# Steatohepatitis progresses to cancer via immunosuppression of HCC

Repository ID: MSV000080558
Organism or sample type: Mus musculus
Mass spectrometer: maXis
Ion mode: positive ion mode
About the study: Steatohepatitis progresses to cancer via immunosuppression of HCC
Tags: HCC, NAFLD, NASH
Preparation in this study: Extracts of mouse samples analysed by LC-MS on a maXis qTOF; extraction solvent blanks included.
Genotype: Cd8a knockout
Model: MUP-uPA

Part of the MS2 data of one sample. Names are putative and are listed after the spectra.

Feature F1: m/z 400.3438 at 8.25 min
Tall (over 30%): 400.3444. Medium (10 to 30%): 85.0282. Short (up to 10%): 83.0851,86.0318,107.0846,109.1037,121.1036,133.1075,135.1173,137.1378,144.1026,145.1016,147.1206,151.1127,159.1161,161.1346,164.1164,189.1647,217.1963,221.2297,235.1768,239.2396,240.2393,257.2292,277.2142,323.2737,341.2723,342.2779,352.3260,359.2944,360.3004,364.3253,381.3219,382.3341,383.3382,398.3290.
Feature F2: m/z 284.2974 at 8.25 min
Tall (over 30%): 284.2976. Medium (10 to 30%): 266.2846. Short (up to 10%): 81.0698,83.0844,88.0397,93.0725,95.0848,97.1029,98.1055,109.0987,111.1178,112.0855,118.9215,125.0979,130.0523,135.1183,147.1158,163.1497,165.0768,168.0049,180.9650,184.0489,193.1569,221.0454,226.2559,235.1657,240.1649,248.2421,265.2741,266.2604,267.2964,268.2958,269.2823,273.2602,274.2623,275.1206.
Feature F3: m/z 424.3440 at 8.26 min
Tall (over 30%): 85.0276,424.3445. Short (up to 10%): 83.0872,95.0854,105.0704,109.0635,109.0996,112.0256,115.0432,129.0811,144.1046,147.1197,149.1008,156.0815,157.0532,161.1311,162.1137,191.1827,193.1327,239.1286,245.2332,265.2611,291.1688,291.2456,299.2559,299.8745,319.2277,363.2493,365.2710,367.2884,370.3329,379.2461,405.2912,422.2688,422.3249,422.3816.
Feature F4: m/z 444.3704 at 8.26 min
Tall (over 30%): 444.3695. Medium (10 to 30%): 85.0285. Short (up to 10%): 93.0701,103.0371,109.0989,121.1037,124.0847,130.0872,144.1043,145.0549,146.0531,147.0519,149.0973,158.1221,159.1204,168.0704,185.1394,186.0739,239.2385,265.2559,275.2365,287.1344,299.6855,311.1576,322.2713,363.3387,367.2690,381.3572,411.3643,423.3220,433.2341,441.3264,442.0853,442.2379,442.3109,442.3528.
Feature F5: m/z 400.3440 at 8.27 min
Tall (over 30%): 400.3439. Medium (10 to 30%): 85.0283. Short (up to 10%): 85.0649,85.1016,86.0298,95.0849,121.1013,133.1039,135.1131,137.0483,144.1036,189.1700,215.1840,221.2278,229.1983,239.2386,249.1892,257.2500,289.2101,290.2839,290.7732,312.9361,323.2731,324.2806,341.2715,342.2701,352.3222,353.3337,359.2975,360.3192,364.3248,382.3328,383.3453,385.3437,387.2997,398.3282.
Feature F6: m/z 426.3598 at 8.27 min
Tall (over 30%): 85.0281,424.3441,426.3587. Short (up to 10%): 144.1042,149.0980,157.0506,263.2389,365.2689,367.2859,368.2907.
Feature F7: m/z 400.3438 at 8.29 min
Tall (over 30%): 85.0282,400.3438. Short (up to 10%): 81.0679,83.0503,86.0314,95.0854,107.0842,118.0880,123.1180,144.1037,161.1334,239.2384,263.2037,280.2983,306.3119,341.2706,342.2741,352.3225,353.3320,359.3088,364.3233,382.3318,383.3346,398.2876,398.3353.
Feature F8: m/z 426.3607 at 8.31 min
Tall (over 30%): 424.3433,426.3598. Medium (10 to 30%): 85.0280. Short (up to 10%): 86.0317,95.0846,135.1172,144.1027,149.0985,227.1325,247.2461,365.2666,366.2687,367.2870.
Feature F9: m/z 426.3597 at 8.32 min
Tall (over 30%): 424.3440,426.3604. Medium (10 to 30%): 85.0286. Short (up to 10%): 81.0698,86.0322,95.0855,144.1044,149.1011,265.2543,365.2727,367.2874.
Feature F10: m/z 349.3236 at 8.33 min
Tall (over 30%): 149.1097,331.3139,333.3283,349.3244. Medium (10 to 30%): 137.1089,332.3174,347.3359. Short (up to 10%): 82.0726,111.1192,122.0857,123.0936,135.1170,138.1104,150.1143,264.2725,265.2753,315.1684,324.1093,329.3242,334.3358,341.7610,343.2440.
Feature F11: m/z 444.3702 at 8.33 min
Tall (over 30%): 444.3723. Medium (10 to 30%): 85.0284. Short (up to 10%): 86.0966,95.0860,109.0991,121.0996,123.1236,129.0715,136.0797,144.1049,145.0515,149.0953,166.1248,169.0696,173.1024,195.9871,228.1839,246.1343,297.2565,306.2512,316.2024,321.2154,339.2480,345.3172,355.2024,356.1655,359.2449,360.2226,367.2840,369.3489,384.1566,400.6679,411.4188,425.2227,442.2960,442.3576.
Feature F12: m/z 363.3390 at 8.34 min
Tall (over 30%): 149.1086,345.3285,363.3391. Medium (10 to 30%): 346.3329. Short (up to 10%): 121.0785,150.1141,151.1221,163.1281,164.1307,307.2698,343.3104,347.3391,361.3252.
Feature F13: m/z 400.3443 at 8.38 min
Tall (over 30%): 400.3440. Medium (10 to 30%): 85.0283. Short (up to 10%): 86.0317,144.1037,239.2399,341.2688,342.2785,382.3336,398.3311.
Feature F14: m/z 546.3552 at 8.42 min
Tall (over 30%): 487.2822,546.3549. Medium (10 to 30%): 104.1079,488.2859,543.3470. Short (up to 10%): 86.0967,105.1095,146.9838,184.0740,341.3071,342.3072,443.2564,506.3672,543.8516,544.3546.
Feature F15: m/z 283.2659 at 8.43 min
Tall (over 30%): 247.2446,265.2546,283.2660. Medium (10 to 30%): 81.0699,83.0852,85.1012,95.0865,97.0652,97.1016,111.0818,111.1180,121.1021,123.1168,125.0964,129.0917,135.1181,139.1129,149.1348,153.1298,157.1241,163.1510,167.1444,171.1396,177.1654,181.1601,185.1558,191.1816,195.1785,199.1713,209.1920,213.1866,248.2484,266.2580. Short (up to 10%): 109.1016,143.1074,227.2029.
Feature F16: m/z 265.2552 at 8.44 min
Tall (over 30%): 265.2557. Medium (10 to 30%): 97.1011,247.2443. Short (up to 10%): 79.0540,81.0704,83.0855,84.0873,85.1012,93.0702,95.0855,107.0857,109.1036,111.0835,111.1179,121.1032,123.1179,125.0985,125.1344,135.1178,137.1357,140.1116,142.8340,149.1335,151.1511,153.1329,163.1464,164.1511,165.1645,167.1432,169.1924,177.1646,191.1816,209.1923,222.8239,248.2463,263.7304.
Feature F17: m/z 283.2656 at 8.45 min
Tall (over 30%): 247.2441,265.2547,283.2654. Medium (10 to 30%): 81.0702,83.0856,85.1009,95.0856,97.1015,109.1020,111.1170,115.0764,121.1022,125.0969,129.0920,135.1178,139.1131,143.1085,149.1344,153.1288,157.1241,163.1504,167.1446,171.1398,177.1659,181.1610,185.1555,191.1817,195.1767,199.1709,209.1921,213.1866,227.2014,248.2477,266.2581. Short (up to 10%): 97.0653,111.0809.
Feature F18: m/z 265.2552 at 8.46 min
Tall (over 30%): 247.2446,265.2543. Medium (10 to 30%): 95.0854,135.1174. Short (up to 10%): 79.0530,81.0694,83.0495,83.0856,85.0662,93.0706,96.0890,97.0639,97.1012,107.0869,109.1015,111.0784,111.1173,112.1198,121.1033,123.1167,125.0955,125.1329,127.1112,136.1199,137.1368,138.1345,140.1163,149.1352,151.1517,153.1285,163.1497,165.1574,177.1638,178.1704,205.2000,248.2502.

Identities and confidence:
F1 (400.3438): Lipid: CAR 16:0 (C23H45NO4, [M+H]+).
Peaks: 85.0282 C4H5O2+ | 109.1037 C8H13+ | 121.1036 C9H13+ | 135.1173 C10H15+ | 144.1026 C7H14NO2+ | 239.2396 C16H31O+ | 341.2723 C20H37O4+ loss of C3H9N | 352.3260 C22H42NO2+ loss of CH4O2 | 364.3253 C23H42NO2+ loss of 2 H2O | 382.3341 C23H44NO3+ loss of H2O | 400.3444 C23H46NO4+ (precursor)
F2 (284.2974): The ion is C18H38NO+. Estimated probability 0.92.
Peaks: 81.0698 C6H9+ | 83.0844 C6H11+ | 93.0725 C7H9+ | 95.0848 C7H11+ | 97.1029 C7H13+ | 111.1178 C8H15+ | 125.0979 C8H13O+ | 135.1183 C10H15+ | 226.2559 C15H32N+ loss of C3H6O | 266.2846 C18H36N+ loss of H2O | 284.2976 C18H38NO+ (precursor)
F3 (424.3440): CAR 18:2, C25H45NO4, [M+H]+; acylcarnitine by its class-specific fragments.
Peaks: 83.0872 C6H11+ | 85.0276 C4H5O2+ | 95.0854 C7H11+ | 144.1046 C7H14NO2+ | 156.0815 C11H10N+ | 162.1137 C7H16NO3+ | 365.2710 C22H37O4+ loss of C3H9N | 367.2884 C22H39O4+ loss of C3H7N | 424.3445 C25H46NO4+ (precursor)
F4 (444.3704): Fragments are those of a acylcarnitine. Mass fits CAR 18:0;O, C25H49NO5, as [M+H]+.
Peaks: 85.0285 C4H5O2+ | 93.0701 C7H9+ | 121.1037 C9H13+ | 130.0872 C6H12NO2+ | 144.1043 C7H14NO2+ | 149.0973 C10H13O+ | 239.2385 C16H31O+ | 265.2559 C18H33O+ | 444.3695 C25H50NO5+ (precursor)
F5 (400.3440): Level 3: CAR 16:0 | C23H45NO4 | [M+H]+. Branching and the place of the chain on the backbone are not determined.
Peaks: 85.0283 C4H5O2+ | 144.1036 C7H14NO2+ | 239.2386 C16H31O+ | 290.2839 C20H36N+ | 341.2715 C20H37O4+ loss of C3H9N | 342.2701 C19H36NO4+ loss of C4H10 | 352.3222 C22H42NO2+ loss of CH4O2 | 364.3248 C23H42NO2+ loss of 2 H2O | 382.3328 C23H44NO3+ loss of H2O | 400.3439 C23H46NO4+ (precursor)
F6 (426.3598): acylcarnitine; CAR 18:1; C25H47NO4; [M+H]+.
Peaks: 85.0281 C4H5O2+ | 144.1042 C7H14NO2+ | 367.2859 C22H39O4+ loss of C3H9N | 426.3587 C25H48NO4+ (precursor)
F7 (400.3438): Fragments are those of a acylcarnitine. Mass fits CAR 16:0, C23H45NO4, as [M+H]+.
Peaks: 85.0282 C4H5O2+ | 144.1037 C7H14NO2+ | 341.2706 C20H37O4+ loss of C3H9N | 352.3225 C22H42NO2+ loss of CH4O2 | 364.3233 C23H42NO2+ loss of 2 H2O | 382.3318 C23H44NO3+ loss of H2O | 400.3438 C23H46NO4+ (precursor)
F8 (426.3607): CAR 18:1, C25H47NO4, [M+H]+; acylcarnitine by its class-specific fragments.
Peaks: 85.0280 C4H5O2+ | 144.1027 C7H14NO2+ | 367.2870 C22H39O4+ loss of C3H9N | 426.3598 C25H48NO4+ (precursor)
F9 (426.3597): [M+H]+ of CAR 18:1, C25H47NO4 (rule-based lipid annotation).
Peaks: 85.0286 C4H5O2+ | 144.1044 C7H14NO2+ | 367.2874 C22H39O4+ loss of C3H9N | 426.3604 C25H48NO4+ (precursor)
F10 (349.3236): Formula C22H40N2O ([M+H]+), rings plus double bonds: 4. No structure assigned.
Peaks: 137.1089 C8H13N2+ | 149.1097 C9H13N2+ | 331.3139 C22H39N2+ loss of H2O | 349.3244 C22H41N2O+ (precursor)
F11 (444.3702): Fragments are those of a acylcarnitine. Mass fits CAR 18:0;O, C25H49NO5, as [M+H]+. The places of the oxygens and of any double bond are not determined.
Peaks: 85.0284 C4H5O2+ | 86.0966 C5H12N+ | 95.0860 C7H11+ | 129.0715 C10H9+ | 144.1049 C7H14NO2+ | 145.0515 C6H9O4+ | 166.1248 C10H16NO+ | 297.2565 C22H33+ | 367.2840 C22H39O4+ loss of C3H11NO | 444.3723 C25H50NO5+ (precursor)
F12 (363.3390): The ion is C23H43N2O+. Estimated probability 1.00.
Peaks: 149.1086 C9H13N2+ | 345.3285 C23H41N2+ loss of H2O | 363.3391 C23H43N2O+ (precursor)
F13 (400.3443): Lipid: CAR 16:0 (C23H45NO4, [M+H]+).
Peaks: 85.0283 C4H5O2+ | 144.1037 C7H14NO2+ | 239.2399 C16H31O+ | 341.2688 C20H37O4+ loss of C3H9N | 382.3336 C23H44NO3+ loss of H2O | 400.3440 C23H46NO4+ (precursor)
F14 (546.3552): C26H54NO7P, [M+Na]+: LPC 18:0 or an isomer (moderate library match).
Peaks: 86.0967 C5H12N+ | 104.1079 C5H14NO+ | 341.3071 C21H41O3+ | 487.2822 C23H45NaO7P+ loss of C3H9N | 546.3549 C26H54NNaO7P+ (precursor)
F15 (283.2659): The ion is C18H35O2+.
Peaks: 81.0699 C6H9+ | 83.0852 C6H11+ | 85.1012 C6H13+ | 95.0865 C7H11+ | 97.0652 C6H9O+ | 97.1016 C7H13+ | 109.1016 C8H13+ | 111.0818 C7H11O+ | 111.1180 C8H15+ | 121.1021 C9H13+ | 123.1168 C9H15+ | 125.0964 C8H13O+ | 129.0917 C7H13O2+ | 135.1181 C10H15+ | 139.1129 C9H15O+ | 143.1074 C8H15O2+ | 149.1348 C11H17+ | 153.1298 C10H17O+ | 157.1241 C9H17O2+ | 167.1444 C11H19O+ | 171.1396 C10H19O2+ | 181.1601 C12H21O+ | 185.1558 C11H21O2+ loss of C7H14 | 199.1713 C12H23O2+ loss of C6H12 | 209.1920 C14H25O+ loss of C4H10O | 213.1866 C13H25O2+ loss of C5H10 | 227.2029 C14H27O2+ loss of C4H8 | 247.2446 C18H31+ loss of 2 H2O | 265.2546 C18H33O+ loss of H2O | 283.2660 C18H35O2+ (precursor)
F16 (265.2552): The ion is C18H33O+. Estimated probability 1.00.
Peaks: 79.0540 C6H7+ | 81.0704 C6H9+ | 83.0855 C6H11+ | 85.1012 C6H13+ | 93.0702 C7H9+ | 95.0855 C7H11+ | 97.1011 C7H13+ | 107.0857 C8H11+ | 109.1036 C8H13+ | 111.1179 C8H15+ | 121.1032 C9H13+ | 123.1179 C9H15+ | 125.0985 C8H13O+ | 125.1344 C9H17+ | 135.1178 C10H15+ | 149.1335 C11H17+ | 151.1511 C11H19+ | 165.1645 C12H21+ | 167.1432 C11H19O+ loss of C7H14 | 177.1646 C13H21+ loss of C5H12O | 191.1816 C14H23+ loss of C4H10O | 209.1923 C14H25O+ loss of C4H8 | 247.2443 C18H31+ loss of H2O | 265.2557 C18H33O+ (precursor)
F17 (283.2656): The ion is C18H35O2+. Estimated probability 1.00.
Peaks: 81.0702 C6H9+ | 83.0856 C6H11+ | 85.1009 C6H13+ | 95.0856 C7H11+ | 97.0653 C6H9O+ | 97.1015 C7H13+ | 109.1020 C8H13+ | 111.0809 C7H11O+ | 111.1170 C8H15+ | 115.0764 C6H11O2+ | 121.1022 C9H13+ | 125.0969 C8H13O+ | 129.0920 C7H13O2+ | 135.1178 C10H15+ | 139.1131 C9H15O+ | 143.1085 C8H15O2+ | 149.1344 C11H17+ | 153.1288 C10H17O+ | 157.1241 C9H17O2+ | 167.1446 C11H19O+ | 171.1398 C10H19O2+ | 181.1610 C12H21O+ | 185.1555 C11H21O2+ loss of C7H14 | 195.1767 C13H23O+ loss of C5H12O | 199.1709 C12H23O2+ loss of C6H12 | 209.1921 C14H25O+ loss of C4H10O | 213.1866 C13H25O2+ loss of C5H10 | 227.2014 C14H27O2+ loss of C4H8 | 247.2441 C18H31+ loss of 2 H2O | 265.2547 C18H33O+ loss of H2O | 283.2654 C18H35O2+ (precursor)
F18 (265.2552): The ion is C18H33O+. Estimated probability 1.00.
Peaks: 79.0530 C6H7+ | 81.0694 C6H9+ | 83.0495 C5H7O+ | 83.0856 C6H11+ | 85.0662 C5H9O+ | 93.0706 C7H9+ | 95.0854 C7H11+ | 97.0639 C6H9O+ | 97.1012 C7H13+ | 109.1015 C8H13+ | 111.1173 C8H15+ | 121.1033 C9H13+ | 123.1167 C9H15+ | 125.0955 C8H13O+ | 125.1329 C9H17+ | 127.1112 C8H15O+ | 135.1174 C10H15+ | 149.1352 C11H17+ | 153.1285 C10H17O+ | 163.1497 C12H19+ | 177.1638 C13H21+ loss of C5H12O | 247.2446 C18H31+ loss of H2O | 265.2543 C18H33O+ (precursor)
